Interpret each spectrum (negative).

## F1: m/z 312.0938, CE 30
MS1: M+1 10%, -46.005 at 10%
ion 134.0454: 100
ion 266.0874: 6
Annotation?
The ion is C11H14N5O6-. Likely class: Purine nucleosides. Estimated probability 1.00. Elutes at 557 s.
Peak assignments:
- 266.0874 = C10H12N5O4-

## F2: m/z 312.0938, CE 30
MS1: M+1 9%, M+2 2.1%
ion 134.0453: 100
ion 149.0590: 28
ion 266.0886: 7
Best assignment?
The ion is C11H14N5O6-. Likely class: Purine nucleosides. Estimated probability 1.00. Elutes at 550 s.

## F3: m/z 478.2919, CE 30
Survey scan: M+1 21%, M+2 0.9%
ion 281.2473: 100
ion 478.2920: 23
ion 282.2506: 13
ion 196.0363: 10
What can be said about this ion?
Level 3: LPE 18:1 | C23H46NO7P | [M-H]-. Elutes at 560 s.
Peak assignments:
- 478.2920 = C23H45NO7P- precursor
- 281.2473 = C18H33O2-
- 196.0363 = C5H11NO5P-

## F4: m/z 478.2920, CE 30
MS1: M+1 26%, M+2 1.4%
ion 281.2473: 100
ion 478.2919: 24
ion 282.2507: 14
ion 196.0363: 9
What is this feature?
Lipid: LPE 18:1 (C23H46NO7P, [M-H]-). Elutes at 554 s.
Peak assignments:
- 478.2919 = C23H45NO7P- precursor
- 281.2473 = C18H33O2-
- 196.0363 = C5H11NO5P-

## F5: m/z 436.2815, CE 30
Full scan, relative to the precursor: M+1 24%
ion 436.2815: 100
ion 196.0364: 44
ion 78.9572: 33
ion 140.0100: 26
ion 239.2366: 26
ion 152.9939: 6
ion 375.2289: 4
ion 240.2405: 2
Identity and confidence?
The ion is C21H43NO6P-. Likely class: Glycerophospholipids. Estimated probability 1.00. Elutes at 553 s.
Peak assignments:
- 436.2815 = C21H43NO6P- precursor
- 375.2289 = C19H36O5P-
- 239.2366 = C16H31O-
- 196.0364 = C5H11NO5P-
- 152.9939 = C3H6O5P-
- 140.0100 = C2H7NO4P-

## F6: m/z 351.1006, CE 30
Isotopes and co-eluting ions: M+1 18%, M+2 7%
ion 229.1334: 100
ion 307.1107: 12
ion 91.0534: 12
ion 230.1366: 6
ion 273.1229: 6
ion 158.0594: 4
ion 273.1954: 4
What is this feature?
Ion C16H19N2O5S-, likely [M-H]- of C16H20N2O5S; structure open. Estimated probability 0.92. Elutes at 562 s.
Peak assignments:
- 307.1107 = C15H19N2O3S-
- 273.1229 = C15H17N2O3-
- 229.1334 = C14H17N2O-
- 158.0594 = C10H8NO-
Possible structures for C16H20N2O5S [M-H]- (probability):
- Benzylpenicilloic acid, CC1(C)SC(C(NC(=O)Cc2ccccc2)C(=O)O)NC1C(=O)O: 0.41
- CC(C)(S)C(NC=C(NC(=O)Cc1ccccc1)C(=O)O)C(=O)O: 0.07
- CC1(C)SC(CNC(=O)C(C(=O)O)c2ccccc2)NC1C(=O)O (in silico): 0.05
- other: 0.47

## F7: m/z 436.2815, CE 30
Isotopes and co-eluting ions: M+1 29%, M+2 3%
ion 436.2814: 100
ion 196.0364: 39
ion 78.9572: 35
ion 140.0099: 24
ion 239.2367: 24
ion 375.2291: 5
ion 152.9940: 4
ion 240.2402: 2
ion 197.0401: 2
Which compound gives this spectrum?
The ion is C21H43NO6P-. Likely class: Glycerophospholipids. Estimated probability 1.00. Elutes at 558 s.
Peak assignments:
- 436.2814 = C21H43NO6P- precursor
- 239.2367 = C16H31O-
- 196.0364 = C5H11NO5P-
- 152.9940 = C3H6O5P-
- 140.0099 = C2H7NO4P-

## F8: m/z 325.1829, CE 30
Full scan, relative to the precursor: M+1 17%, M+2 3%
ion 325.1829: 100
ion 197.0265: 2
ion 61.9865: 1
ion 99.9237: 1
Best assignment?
The ion is C18H29O3S-. Likely class: Benzene and substituted derivatives. Estimated probability 0.95. Elutes at 561 s.
Peak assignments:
- 325.1829 = C18H29O3S- precursor
- 197.0265 = C9H9O3S-

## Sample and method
Source: Homo sapiens
Sample metadata: genotype: wild type (negative control shRNA); time: 72 h pyruvate deprivation; strain: RKO; method: negative mode, HSS T3 reversed phase; treatment: nicotinamide 10 mM for 6 h, then pyruvate deprivation; material: colorectal cancer cells
Data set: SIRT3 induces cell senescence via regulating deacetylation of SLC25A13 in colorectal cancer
